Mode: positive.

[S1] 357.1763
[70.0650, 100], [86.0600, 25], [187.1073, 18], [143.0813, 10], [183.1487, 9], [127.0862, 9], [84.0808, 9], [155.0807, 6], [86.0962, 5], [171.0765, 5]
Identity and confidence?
C15H25N4O6+; most likely C15H24N4O6 as [M+H]+. No structure assigned. Estimated probability 1.00. Elutes at 551 s. Collision energy 50.
Chance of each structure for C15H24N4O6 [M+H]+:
CC(NC(=O)C1CCCN1C(=O)CNC(=O)C1CC(O)CN1)C(=O)O (in silico) 0.18
something else 0.82
Fragment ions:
187.1073 = C8H15N2O3+ (C7H10N2O3 lost)
183.1487 = C10H19N2O+ (C5H6N2O5 lost)
171.0765 = C7H11N2O3+ (C8H14N2O3 lost)
155.0807 = C7H11N2O2+
143.0813 = C6H11N2O2+
127.0862 = C6H11N2O+
86.0962 = C5H12N+
86.0600 = C4H8NO+
84.0808 = C5H10N+
70.0650 = C4H8N+

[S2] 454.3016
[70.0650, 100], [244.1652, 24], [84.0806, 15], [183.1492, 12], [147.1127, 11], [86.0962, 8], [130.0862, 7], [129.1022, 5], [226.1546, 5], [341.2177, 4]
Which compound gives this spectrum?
C22H40N5O5+; most likely C22H39N5O5 as [M+H]+. No structure assigned. Estimated probability 0.99. Elutes at 551 s. Collision energy 50.
Chance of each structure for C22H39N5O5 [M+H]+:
CCC(C)C(N)C(=O)N1CCCC1C(=O)N1CCCC1C(=O)NC(CCCCN)C(=O)O (in silico) 0.20
something else 0.80
Fragment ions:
341.2177 = C16H29N4O4+ (C6H11NO lost)
244.1652 = C11H22N3O3+
226.1546 = C11H20N3O2+
183.1492 = C10H19N2O+
147.1127 = C6H15N2O2+
130.0862 = C6H12NO2+
129.1022 = C6H13N2O+
86.0962 = C5H12N+
84.0806 = C5H10N+
70.0650 = C4H8N+

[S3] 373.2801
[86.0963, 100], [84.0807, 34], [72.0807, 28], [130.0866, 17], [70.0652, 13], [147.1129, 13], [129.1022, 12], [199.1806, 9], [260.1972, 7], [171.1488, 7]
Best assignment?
Tentative: isoleucylisoleucyllysine (C18H36N4O4, [M+H]+), C(C)C(C)C(NC(=O)C(N)C(C)CC)C(=O)NC(CCCCN)C(=O)O, or a close isomer. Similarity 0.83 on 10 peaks. Elutes at 552 s. Collision energy 50.
Fragment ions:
260.1972 = C12H26N3O3+ (C6H11NO lost)
199.1806 = C11H23N2O+ (C7H14N2O3 lost)
147.1129 = C6H15N2O2+
130.0866 = C6H12NO2+
129.1022 = C6H13N2O+
86.0963 = C5H12N+
84.0807 = C5H10N+
72.0807 = C4H10N+
70.0652 = C4H8N+

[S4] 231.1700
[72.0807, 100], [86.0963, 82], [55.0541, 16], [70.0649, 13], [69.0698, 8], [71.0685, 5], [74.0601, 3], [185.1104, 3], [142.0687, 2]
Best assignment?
C11H23N2O3+; most likely C11H22N2O3 as [M+H]+. No structure assigned. Class: Carboxylic acids and derivatives. Estimated probability 0.97. Elutes at 552 s. Collision energy 50.
Fragment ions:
86.0963 = C5H12N+ (C6H11NO3 lost)
72.0807 = C4H10N+ (C7H13NO3 lost)
70.0649 = C4H8N+ (C7H15NO3 lost)
69.0698 = C5H9+ (C6H14N2O3 lost)
55.0541 = C4H7+ (C7H16N2O3 lost)

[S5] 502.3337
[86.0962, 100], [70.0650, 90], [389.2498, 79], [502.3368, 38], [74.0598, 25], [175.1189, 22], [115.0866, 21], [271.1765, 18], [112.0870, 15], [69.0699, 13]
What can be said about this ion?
C22H44N7O6+; most likely C22H43N7O6 as [M+H]+. No structure assigned. Estimated probability 0.99. Elutes at 552 s. Collision energy 50.
Fragment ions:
502.3368 = C22H44N7O6+ precursor
389.2498 = C16H33N6O5+ (C6H11NO lost)
271.1765 = C12H23N4O3+
175.1189 = C6H15N4O2+
115.0866 = C5H11N2O+
112.0870 = C5H10N3+
86.0962 = C5H12N+
74.0598 = C3H8NO+
70.0650 = C4H8N+
69.0699 = C5H9+

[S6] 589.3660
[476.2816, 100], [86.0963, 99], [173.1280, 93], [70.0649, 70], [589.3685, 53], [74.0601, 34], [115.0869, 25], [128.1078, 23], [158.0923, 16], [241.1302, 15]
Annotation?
C25H49N8O8+; most likely C25H48N8O8 as [M+H]+. No structure assigned. Class: Carboxylic acids and derivatives. Estimated probability 0.98. Elutes at 552 s. Collision energy 50.
Fragment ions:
589.3685 = C25H49N8O8+ precursor
476.2816 = C19H38N7O7+ (C6H11NO lost)
173.1280 = C8H17N2O2+
158.0923 = C6H12N3O2+
128.1078 = C7H14NO+
115.0869 = C5H11N2O+
86.0963 = C5H12N+
74.0601 = C3H8NO+
70.0649 = C4H8N+

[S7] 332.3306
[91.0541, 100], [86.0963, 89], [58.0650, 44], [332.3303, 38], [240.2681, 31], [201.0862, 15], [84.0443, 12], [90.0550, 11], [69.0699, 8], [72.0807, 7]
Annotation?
[M]+ of C23H42N: Benzyl-dimethyl-tetradecylammonium, CCCCCCCCCCCCCC[N+](C)(C)Cc1ccccc1, or an isomer much like it. Class: Benzene and substituted derivatives. Estimated probability 0.93. Elutes at 552 s. Collision energy 50.
Chance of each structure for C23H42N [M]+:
Benzyl-dimethyl-tetradecylammonium, CCCCCCCCCCCCCC[N+](C)(C)Cc1ccccc1 0.93
something else 0.07
Fragment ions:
332.3303 = C23H42N+ precursor
240.2681 = C16H34N+ (C7H8 lost)
91.0541 = C7H7+
86.0963 = C5H12N+
72.0807 = C4H10N+
69.0699 = C5H9+
58.0650 = C3H8N+

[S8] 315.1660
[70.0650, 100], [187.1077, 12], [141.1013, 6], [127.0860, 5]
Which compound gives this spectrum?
C13H23N4O5+; most likely C13H22N4O5 as [M+H]+. No structure assigned. Class: Polypeptides. Estimated probability 0.99. Elutes at 552 s. Collision energy 50.
Chance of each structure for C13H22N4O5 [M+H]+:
CC(N)C(=O)NCC(=O)N1CCCC1C(=O)NC(C)C(=O)O (in silico) 0.21
something else 0.79
Fragment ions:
187.1077 = C8H15N2O3+ (C5H8N2O2 lost)
141.1013 = C7H13N2O+ (C6H10N2O4 lost)
127.0860 = C6H11N2O+ (C7H12N2O4 lost)
70.0650 = C4H8N+

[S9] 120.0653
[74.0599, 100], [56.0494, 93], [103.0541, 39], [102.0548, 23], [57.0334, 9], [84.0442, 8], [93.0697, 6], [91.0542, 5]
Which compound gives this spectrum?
C4H10NO3+; most likely C4H9NO3 as [M+H]+. No structure assigned. Class: Carboxylic acids and derivatives. Estimated probability 0.98. Elutes at 553 s. Collision energy 50.
Chance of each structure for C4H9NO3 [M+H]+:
threonine, CC(O)C(N)C(=O)O 0.16
something else 0.84
Fragment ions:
102.0548 = C4H8NO2+ (H2O lost)
84.0442 = C4H6NO+ (2 H2O lost)
74.0599 = C3H8NO+ (CH2O2 lost)
57.0334 = C3H5O+ (CH5NO2 lost)
56.0494 = C3H6N+ (CH2O2 + H2O lost)

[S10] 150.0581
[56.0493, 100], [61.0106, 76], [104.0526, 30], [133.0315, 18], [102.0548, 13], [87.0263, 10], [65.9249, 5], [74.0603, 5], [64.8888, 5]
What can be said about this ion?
[M+H]+, C5H11NO2S, CSCCC(N)C(=O)O, Methionine [level 2] No standard was run, so an isomer is possible. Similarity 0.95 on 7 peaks. Elutes at 553 s. Collision energy 50.
Fragment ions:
133.0315 = C5H9O2S+ (NH3 lost)
104.0526 = C4H10NS+ (CH2O2 lost)
102.0548 = C4H8NO2+ (CH4S lost)
87.0263 = C4H7S+ (CH5NO2 lost)
74.0603 = C3H8NO+ (C2H4OS lost)
61.0106 = C2H5S+ (C3H7NO2 lost)
56.0493 = C3H6N+ (C2H6O2S lost)

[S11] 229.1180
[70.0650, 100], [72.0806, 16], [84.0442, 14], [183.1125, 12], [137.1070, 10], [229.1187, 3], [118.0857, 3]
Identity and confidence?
C10H17N2O4+; most likely C10H16N2O4 as [M+H]+. No structure assigned. Class: Carboxylic acids and derivatives. Estimated probability 0.95. Elutes at 553 s. Collision energy 50.
Fragment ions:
229.1187 = C10H17N2O4+ precursor
183.1125 = C9H15N2O2+ (CH2O2 lost)
137.1070 = C8H13N2+ (C2H4O4 lost)
84.0442 = C4H6NO+ (C6H11NO3 lost)
72.0806 = C4H10N+ (C6H7NO4 lost)
70.0650 = C4H8N+ (C6H9NO4 lost)

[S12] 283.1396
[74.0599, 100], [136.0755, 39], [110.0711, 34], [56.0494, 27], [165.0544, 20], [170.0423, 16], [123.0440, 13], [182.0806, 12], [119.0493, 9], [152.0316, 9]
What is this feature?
Composition C12H19N4O4+; not identified further. Another ion of the same compound would help confirm this. Estimated probability 0.96. Elutes at 553 s. Collision energy 50.
Fragment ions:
182.0806 = C9H12NO3+ (C3H7N3O lost)
170.0423 = C5H6N4O3+•
165.0544 = C9H9O3+ (C3H10N4O lost)
136.0755 = C8H10NO+ (C4H9N3O3 lost)
123.0440 = C7H7O2+ (C5H12N4O2 lost)
119.0493 = C8H7O+ (C4H12N4O3 lost)
110.0711 = C5H8N3+ (C7H11NO4 lost)
74.0599 = C3H8NO+
56.0494 = C3H6N+

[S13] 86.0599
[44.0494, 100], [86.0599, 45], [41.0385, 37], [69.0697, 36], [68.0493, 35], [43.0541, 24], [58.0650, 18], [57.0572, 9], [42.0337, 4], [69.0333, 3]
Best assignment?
C4H8NO+; most likely C4H7NO as [M+H]+. No structure assigned. Estimated probability 0.91. Elutes at 553 s. Collision energy 50.
Chance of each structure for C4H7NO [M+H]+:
pyrrolidin-3-one, O=C1CCNC1 0.10
2-methylazetidin-3-one, CC1NCC1=O 0.03
something else 0.87
Fragment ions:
86.0599 = C4H8NO+ precursor
68.0493 = C4H6N+ (H2O lost)
58.0650 = C3H8N+ (CO lost)
44.0494 = C2H6N+ (C2H2O lost)
43.0541 = C3H7+ (HNCO lost)
42.0337 = C2H4N+ (C2H4O lost)
41.0385 = C3H5+ (CH3NO lost)

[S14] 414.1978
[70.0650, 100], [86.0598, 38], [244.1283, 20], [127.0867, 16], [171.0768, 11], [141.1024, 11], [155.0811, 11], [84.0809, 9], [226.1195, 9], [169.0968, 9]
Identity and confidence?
C17H28N5O7+; most likely C17H27N5O7 as [M+H]+. No structure assigned. Class: Polypeptides. Estimated probability 0.98. Elutes at 553 s. Collision energy 50.
Chance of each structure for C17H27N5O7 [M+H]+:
CC(NC(=O)C1CCCN1C(=O)CNC(=O)C1CC(O)CN1)C(=O)NCC(=O)O (in silico) 0.17
something else 0.83
Fragment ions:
244.1283 = C10H18N3O4+ (C7H10N2O3 lost)
171.0768 = C7H11N2O3+
169.0968 = C8H13N2O2+
155.0811 = C7H11N2O2+
141.1024 = C7H13N2O+
127.0867 = C6H11N2O+
86.0598 = C4H8NO+
84.0809 = C5H10N+
70.0650 = C4H8N+

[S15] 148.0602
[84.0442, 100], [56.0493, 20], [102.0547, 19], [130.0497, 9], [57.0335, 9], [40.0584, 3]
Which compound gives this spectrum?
Best structure, with high confidence: glutamic acid, NC(CCC(=O)O)C(=O)O (C5H9NO4, [M+H]+). Estimated probability 0.92. Elutes at 553 s. Collision energy 50.
Chance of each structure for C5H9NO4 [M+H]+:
glutamic acid, NC(CCC(=O)O)C(=O)O 0.92
something else 0.08
Fragment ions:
130.0497 = C5H8NO3+ (H2O lost)
102.0547 = C4H8NO2+ (CH2O2 lost)
84.0442 = C4H6NO+ (CH2O2 + H2O lost)
57.0335 = C3H5O+ (C2H5NO3 lost)
56.0493 = C3H6N+ (C2H4O4 lost)

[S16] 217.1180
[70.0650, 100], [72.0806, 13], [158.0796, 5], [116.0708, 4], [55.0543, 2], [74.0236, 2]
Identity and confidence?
C9H17N2O4+; most likely C9H16N2O4 as [M+H]+. No structure assigned. Estimated probability 0.98. Elutes at 554 s. Collision energy 50.
Chance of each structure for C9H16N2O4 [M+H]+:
prolylthreonine, CC(O)C(NC(=O)C1CCCN1)C(=O)O 0.47
H-thr-pro-oh, CC(O)C(N)C(=O)N1CCCC1C(=O)O 0.04
something else 0.49
Fragment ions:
116.0708 = C5H10NO2+ (C4H7NO2 lost)
72.0806 = C4H10N+ (C5H7NO4 lost)
70.0650 = C4H8N+ (C5H9NO4 lost)

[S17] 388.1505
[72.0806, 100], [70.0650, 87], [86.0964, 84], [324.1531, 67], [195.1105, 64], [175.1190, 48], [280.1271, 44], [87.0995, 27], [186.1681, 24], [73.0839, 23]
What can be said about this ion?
C14H27N3NaO6S+; most likely C14H27N3O6S as [M+Na]+. No structure assigned. Estimated probability 0.92. Elutes at 554 s. Collision energy 50.
Fragment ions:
324.1531 = C13H23N3NaO5+ (CH4OS lost)
280.1271 = C11H19N3NaO4+ (C3H8O2S lost)
195.1105 = C8H16N2NaO2+ (C6H11NO4S lost)
86.0964 = C5H12N+
72.0806 = C4H10N+
70.0650 = C4H8N+

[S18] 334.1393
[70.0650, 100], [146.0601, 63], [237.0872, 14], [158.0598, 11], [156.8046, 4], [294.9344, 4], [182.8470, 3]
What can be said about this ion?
C16H20N3O5+; most likely C16H19N3O5 as [M+H]+. No structure assigned. Estimated probability 0.87. Elutes at 554 s. Collision energy 50.
Chance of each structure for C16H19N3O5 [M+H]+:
O=C(O)C(CC1(O)C(=O)Nc2ccccc21)NC(=O)C1CCCN1 (in silico) 0.16
something else 0.84
Fragment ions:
237.0872 = C11H13N2O4+ (C5H7NO lost)
158.0598 = C10H8NO+ (C6H12N2O4 lost)
146.0601 = C9H8NO+ (C7H12N2O4 lost)
70.0650 = C4H8N+

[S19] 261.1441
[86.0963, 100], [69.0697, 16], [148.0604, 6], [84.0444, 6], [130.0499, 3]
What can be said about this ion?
Tentative: Leu-Glu (C11H20N2O5, [M+H]+), NC(CC(C)C)C(=O)NC(CCC(=O)O)C(=O)O, or a close isomer. Alternative with the same formula: Isoleucylglutamate (CCC(C)C(N)C(=O)NC(CCC(=O)O)C(=O)O). Elutes at 555 s. Collision energy 50.
Fragment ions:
148.0604 = C5H10NO4+ (C6H11NO lost)
130.0499 = C5H8NO3+ (C6H13NO2 lost)
86.0963 = C5H12N+ (C6H9NO5 lost)
84.0444 = C4H6NO+ (C7H15NO4 lost)
69.0697 = C5H9+ (C6H12N2O5 lost)

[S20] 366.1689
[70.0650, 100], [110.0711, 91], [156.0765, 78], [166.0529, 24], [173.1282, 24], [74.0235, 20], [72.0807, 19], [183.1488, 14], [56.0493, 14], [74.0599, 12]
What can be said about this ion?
C14H28N3O6S+; most likely C14H27N3O6S as [M+H]+. No structure assigned. Estimated probability 0.98. Elutes at 555 s. Collision energy 50.
Chance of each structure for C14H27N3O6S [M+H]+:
CC(C)C(NC(=O)C(N)C(C)O)C(=O)NC(CCS(C)=O)C(=O)O (in silico) 0.18
something else 0.82
Fragment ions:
183.1488 = C10H19N2O+ (C4H9NO5S lost)
173.1282 = C8H17N2O2+ (C6H11NO4S lost)
166.0529 = C5H12NO3S+
156.0765 = C6H10N3O2+
110.0711 = C5H8N3+
74.0599 = C3H8NO+
74.0235 = C2H4NO2+
72.0807 = C4H10N+
70.0650 = C4H8N+
56.0493 = C3H6N+

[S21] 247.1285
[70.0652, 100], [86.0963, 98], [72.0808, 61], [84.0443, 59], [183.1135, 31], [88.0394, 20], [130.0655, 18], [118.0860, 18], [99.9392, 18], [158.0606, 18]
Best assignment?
Composition C10H19N2O5+; not identified further. Possibly formed in the source. Estimated probability 1.00. Elutes at 555 s. Collision energy 50.
Fragment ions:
183.1135 = C9H15N2O2+ (CH2O2 + H2O lost)
158.0606 = C10H8NO+ (H11NO4 lost)
130.0655 = C9H8N+ (CH11NO5 lost)
118.0860 = C5H12NO2+ (C5H7NO3 lost)
88.0394 = C3H6NO2+ (C7H13NO3 lost)
86.0963 = C5H12N+ (C5H7NO5 lost)
84.0443 = C4H6NO+ (C6H13NO4 lost)
72.0808 = C4H10N+ (C6H9NO5 lost)
70.0652 = C4H8N+ (C6H11NO5 lost)

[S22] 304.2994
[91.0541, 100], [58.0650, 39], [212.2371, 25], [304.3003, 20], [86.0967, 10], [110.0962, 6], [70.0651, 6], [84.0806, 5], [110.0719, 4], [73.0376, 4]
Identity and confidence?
Composition C21H38N+; not identified further. Estimated probability 1.00. Elutes at 555 s. Collision energy 50.
Fragment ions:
304.3003 = C21H38N+ precursor
212.2371 = C14H30N+ (C7H8 lost)
110.0962 = C7H12N+ (C14H26 lost)
91.0541 = C7H7+
86.0967 = C5H12N+
84.0806 = C5H10N+
70.0651 = C4H8N+
58.0650 = C3H8N+

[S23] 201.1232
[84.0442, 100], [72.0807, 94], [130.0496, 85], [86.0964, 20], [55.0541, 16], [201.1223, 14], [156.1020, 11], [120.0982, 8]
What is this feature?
Composition C9H17N2O3+; not identified further. Class: Carboxylic acids and derivatives. Estimated probability 0.98. Elutes at 555 s. Collision energy 50.
Fragment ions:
201.1223 = C9H17N2O3+ precursor
156.1020 = C8H14NO2+ (CH3NO lost)
130.0496 = C5H8NO3+ (C4H9N lost)
86.0964 = C5H12N+ (C4H5NO3 lost)
84.0442 = C4H6NO+ (C5H11NO2 lost)
72.0807 = C4H10N+ (C5H7NO3 lost)
55.0541 = C4H7+ (C5H10N2O3 lost)

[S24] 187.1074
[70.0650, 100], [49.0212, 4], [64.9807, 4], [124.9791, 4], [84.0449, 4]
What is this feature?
C8H15N2O3+; most likely C8H14N2O3 as [M+H]+. No structure assigned. Estimated probability 0.92. Elutes at 555 s. Collision energy 50.
Chance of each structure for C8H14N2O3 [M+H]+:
Alanyl-proline, CC(N)C(=O)N1CCCC1C(=O)O 0.07
Methyl prolylglycinate, COC(=O)CNC(=O)C1CCCN1 0.05
something else 0.88
Fragment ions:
70.0650 = C4H8N+ (C4H7NO3 lost)

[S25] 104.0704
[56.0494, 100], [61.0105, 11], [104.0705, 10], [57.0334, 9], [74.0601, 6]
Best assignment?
Composition C4H10NO2+; not identified further. Estimated probability 1.00. Elutes at 556 s. Collision energy 50.
Fragment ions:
104.0705 = C4H10NO2+ precursor
74.0601 = C3H8NO+ (CH2O lost)
57.0334 = C3H5O+ (CH5NO lost)
56.0494 = C3H6N+ (CH4O2 lost)

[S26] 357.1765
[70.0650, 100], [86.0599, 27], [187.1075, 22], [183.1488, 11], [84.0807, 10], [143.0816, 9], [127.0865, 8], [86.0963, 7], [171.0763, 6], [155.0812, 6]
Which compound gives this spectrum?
C15H25N4O6+; most likely C15H24N4O6 as [M+H]+. No structure assigned. Estimated probability 1.00. Elutes at 556 s. Collision energy 50.
Chance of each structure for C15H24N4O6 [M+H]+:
CC(NC(=O)C1CCCN1C(=O)CNC(=O)C1CC(O)CN1)C(=O)O (in silico) 0.18
something else 0.82
Fragment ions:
187.1075 = C8H15N2O3+ (C7H10N2O3 lost)
183.1488 = C10H19N2O+ (C5H6N2O5 lost)
171.0763 = C7H11N2O3+ (C8H14N2O3 lost)
155.0812 = C7H11N2O2+
143.0816 = C6H11N2O2+
127.0865 = C6H11N2O+
86.0963 = C5H12N+
86.0599 = C4H8NO+
84.0807 = C5H10N+
70.0650 = C4H8N+

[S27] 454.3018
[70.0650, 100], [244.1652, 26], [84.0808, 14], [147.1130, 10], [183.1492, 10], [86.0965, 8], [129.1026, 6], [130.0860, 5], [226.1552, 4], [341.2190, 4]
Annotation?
C22H40N5O5+; most likely C22H39N5O5 as [M+H]+. No structure assigned. Estimated probability 0.99. Elutes at 556 s. Collision energy 50.
Chance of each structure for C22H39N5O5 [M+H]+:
CCC(C)C(N)C(=O)N1CCCC1C(=O)N1CCCC1C(=O)NC(CCCCN)C(=O)O (in silico) 0.20
something else 0.80
Fragment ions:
244.1652 = C11H22N3O3+
226.1552 = C11H20N3O2+
183.1492 = C10H19N2O+
147.1130 = C6H15N2O2+
130.0860 = C6H12NO2+
129.1026 = C6H13N2O+
86.0965 = C5H12N+
84.0808 = C5H10N+
70.0650 = C4H8N+

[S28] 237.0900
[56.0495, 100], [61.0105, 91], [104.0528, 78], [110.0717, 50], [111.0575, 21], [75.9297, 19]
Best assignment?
C8H17N2O4S+; most likely C8H16N2O4S as [M+H]+. No structure assigned. Estimated probability 0.98. Elutes at 556 s. Collision energy 50.
Chance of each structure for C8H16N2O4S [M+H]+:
CSCCC(N)C(=O)NC(CO)C(=O)O 0.46
something else 0.54
Fragment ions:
104.0528 = C4H10NS+ (C4H7NO4 lost)
61.0105 = C2H5S+ (C6H12N2O4 lost)
56.0495 = C3H6N+ (C5H11NO4S lost)

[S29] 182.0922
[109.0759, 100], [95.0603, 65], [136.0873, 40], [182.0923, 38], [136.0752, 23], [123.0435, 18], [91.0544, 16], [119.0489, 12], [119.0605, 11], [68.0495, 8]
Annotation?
C8H12N3O2+; most likely C8H11N3O2 as [M+H]+. No structure assigned. Estimated probability 1.00. Elutes at 556 s. Collision energy 50.
Chance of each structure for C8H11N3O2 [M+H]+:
CC1NC(C(=O)O)Cc2[nH]cnc21 0.36
CC1(C(=O)O)Cc2nc[nH]c2CN1 0.10
CC1(C(=O)O)NCCc2[nH]cnc21 0.04
Cn1cnc2c1CC(C(=O)O)NC2 0.03
something else 0.47
Fragment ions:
182.0923 = C8H12N3O2+ precursor
136.0873 = C7H10N3+ (CH2O2 lost)
123.0435 = C7H7O2+ (CH5N3 lost)
119.0605 = C7H7N2+ (CH5NO2 lost)
109.0759 = C6H9N2+ (C2H3NO2 lost)
95.0603 = C5H7N2+ (C3H5NO2 lost)
91.0544 = C7H7+ (CH5N3O2 lost)
68.0495 = C4H6N+ (C4H6N2O2 lost)

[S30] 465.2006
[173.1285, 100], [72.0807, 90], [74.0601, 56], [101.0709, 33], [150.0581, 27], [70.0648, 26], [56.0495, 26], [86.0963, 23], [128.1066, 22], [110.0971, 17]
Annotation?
C18H33N4O8S+; most likely C18H32N4O8S as [M+H]+. No structure assigned. Estimated probability 0.94. Elutes at 556 s. Collision energy 50.
Chance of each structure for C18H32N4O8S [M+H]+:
CSCCC(NC(=O)C(CC(=O)O)NC(=O)C(NC(=O)C(N)C(C)O)C(C)C)C(=O)O (in silico) 0.06
CSCCC(NC(=O)CC(NC(=O)C(NC(=O)C(N)C(C)O)C(C)C)C(=O)O)C(=O)O (in silico) 0.05
something else 0.89
Fragment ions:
173.1285 = C8H17N2O2+
150.0581 = C5H12NO2S+
128.1066 = C7H14NO+
110.0971 = C7H12N+
101.0709 = C4H9N2O+
86.0963 = C5H12N+
74.0601 = C3H8NO+
72.0807 = C4H10N+
70.0648 = C4H8N+
56.0495 = C3H6N+

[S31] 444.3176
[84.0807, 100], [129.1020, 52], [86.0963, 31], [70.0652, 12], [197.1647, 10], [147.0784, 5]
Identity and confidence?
C21H42N5O5+; most likely C21H41N5O5 as [M+H]+. No structure assigned. Estimated probability 0.95. Elutes at 556 s. Collision energy 50.
Fragment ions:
197.1647 = C11H21N2O+
129.1020 = C6H13N2O+
86.0963 = C5H12N+
84.0807 = C5H10N+
70.0652 = C4H8N+

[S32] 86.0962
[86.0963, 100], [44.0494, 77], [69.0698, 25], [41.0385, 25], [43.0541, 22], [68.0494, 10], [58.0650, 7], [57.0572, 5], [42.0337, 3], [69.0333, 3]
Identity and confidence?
Composition C5H12N+; not identified further. Estimated probability 1.00. Elutes at 557 s. Collision energy 50.
Fragment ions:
86.0963 = C5H12N+ precursor
69.0698 = C5H9+ (NH3 lost)
58.0650 = C3H8N+ (C2H4 lost)
44.0494 = C2H6N+ (C3H6 lost)
43.0541 = C3H7+ (C2H5N lost)
42.0337 = C2H4N+ (C3H8 lost)
41.0385 = C3H5+ (C2H7N lost)

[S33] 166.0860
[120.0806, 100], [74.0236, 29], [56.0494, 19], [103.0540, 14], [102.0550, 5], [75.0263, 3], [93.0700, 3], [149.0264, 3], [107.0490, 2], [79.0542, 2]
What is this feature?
Composition C9H12NO2+; not identified further. Estimated probability 1.00. Elutes at 557 s. Collision energy 50.
Fragment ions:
120.0806 = C8H10N+ (CH2O2 lost)
103.0540 = C8H7+ (CH5NO2 lost)
102.0550 = C4H8NO2+ (C5H4 lost)
74.0236 = C2H4NO2+ (C7H8 lost)
56.0494 = C3H6N+ (C6H6O2 lost)

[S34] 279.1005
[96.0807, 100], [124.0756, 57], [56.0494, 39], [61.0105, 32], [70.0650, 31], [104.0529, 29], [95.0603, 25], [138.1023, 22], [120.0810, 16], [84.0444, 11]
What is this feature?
C10H19N2O5S+; most likely C10H18N2O5S as [M+H]+. No structure assigned. Estimated probability 0.92. Elutes at 557 s. Collision energy 50.
Chance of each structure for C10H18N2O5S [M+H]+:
Met-Glu, CSCCC(N)C(=O)NC(CCC(=O)O)C(=O)O 0.11
gamma-Glutamylmethionine, CSCCC(NC(=O)CCC(N)C(=O)O)C(=O)O 0.05
something else 0.84
Fragment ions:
124.0756 = C7H10NO+ (C3H9NO4S lost)
120.0810 = C8H10N+ (C2H9NO5S lost)
104.0529 = C4H10NS+ (C6H9NO5 lost)
96.0807 = C6H10N+ (C4H9NO5S lost)
95.0603 = C5H7N2+ (C5H12O5S lost)
84.0444 = C4H6NO+ (C6H13NO4S lost)
70.0650 = C4H8N+
61.0105 = C2H5S+
56.0494 = C3H6N+

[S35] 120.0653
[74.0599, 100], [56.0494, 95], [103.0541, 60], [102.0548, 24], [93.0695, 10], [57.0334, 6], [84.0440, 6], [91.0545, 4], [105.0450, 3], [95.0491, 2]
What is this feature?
C4H10NO3+; most likely C4H9NO3 as [M+H]+. No structure assigned. Class: Carboxylic acids and derivatives. Estimated probability 0.97. Elutes at 557 s. Collision energy 50.
Chance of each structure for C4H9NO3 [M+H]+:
threonine, CC(O)C(N)C(=O)O 0.16
something else 0.84
Fragment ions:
102.0548 = C4H8NO2+ (H2O lost)
84.0440 = C4H6NO+ (2 H2O lost)
74.0599 = C3H8NO+ (CH2O2 lost)
57.0334 = C3H5O+ (CH5NO2 lost)
56.0494 = C3H6N+ (CH2O2 + H2O lost)

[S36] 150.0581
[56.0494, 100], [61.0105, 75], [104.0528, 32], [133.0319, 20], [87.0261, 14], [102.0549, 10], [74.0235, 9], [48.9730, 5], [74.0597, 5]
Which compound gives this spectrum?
Level 2: Methionine | C5H11NO2S | [M+H]+ | O=C(O)C(N)CCSC Isomers are not excluded. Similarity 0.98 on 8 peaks. Co-elutes with S30, which gives this ion as a fragment: possibly formed in the source. Elutes at 558 s. Collision energy 50.
Fragment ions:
133.0319 = C5H9O2S+ (NH3 lost)
104.0528 = C4H10NS+ (CH2O2 lost)
102.0549 = C4H8NO2+ (CH4S lost)
87.0261 = C4H7S+ (CH5NO2 lost)
74.0597 = C3H8NO+ (C2H4OS lost)
74.0235 = C2H4NO2+ (C3H8S lost)
61.0105 = C2H5S+ (C3H7NO2 lost)
56.0494 = C3H6N+ (C2H6O2S lost)

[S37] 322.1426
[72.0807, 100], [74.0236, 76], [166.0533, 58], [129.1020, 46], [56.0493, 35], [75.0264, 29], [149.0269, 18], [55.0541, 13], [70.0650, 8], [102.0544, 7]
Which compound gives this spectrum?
C12H24N3O5S+; most likely C12H23N3O5S as [M+H]+. No structure assigned. Estimated probability 0.99. Elutes at 558 s. Collision energy 50.
Chance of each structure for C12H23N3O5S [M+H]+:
CC(C)C(NC(=O)CN)C(=O)NC(CCS(C)=O)C(=O)O (in silico) 0.11
CC(C)C(N)C(=O)NCC(=O)NC(CCS(C)=O)C(=O)O (in silico) 0.03
something else 0.86
Fragment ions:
166.0533 = C5H12NO3S+ (C7H12N2O2 lost)
149.0269 = C5H9O3S+ (C7H15N3O2 lost)
129.1020 = C6H13N2O+ (C6H11NO4S lost)
102.0544 = C4H8NO2+
74.0236 = C2H4NO2+
72.0807 = C4H10N+
70.0650 = C4H8N+
56.0493 = C3H6N+
55.0541 = C4H7+

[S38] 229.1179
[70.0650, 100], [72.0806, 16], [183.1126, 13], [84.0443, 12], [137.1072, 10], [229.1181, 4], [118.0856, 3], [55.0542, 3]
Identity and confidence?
C10H17N2O4+; most likely C10H16N2O4 as [M+H]+. No structure assigned. Estimated probability 0.95. Elutes at 558 s. Collision energy 50.
Fragment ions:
229.1181 = C10H17N2O4+ precursor
183.1126 = C9H15N2O2+ (CH2O2 lost)
137.1072 = C8H13N2+ (C2H4O4 lost)
84.0443 = C4H6NO+ (C6H11NO3 lost)
72.0806 = C4H10N+ (C6H7NO4 lost)
70.0650 = C4H8N+ (C6H9NO4 lost)

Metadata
Organism or sample type: Escherichia coli
Acquired on: Thermo Orbitrap Exploris 240
This injection: time: 0 h; strain: clinical isolate; material: culture supernatant; dose: 4x MIC
Study: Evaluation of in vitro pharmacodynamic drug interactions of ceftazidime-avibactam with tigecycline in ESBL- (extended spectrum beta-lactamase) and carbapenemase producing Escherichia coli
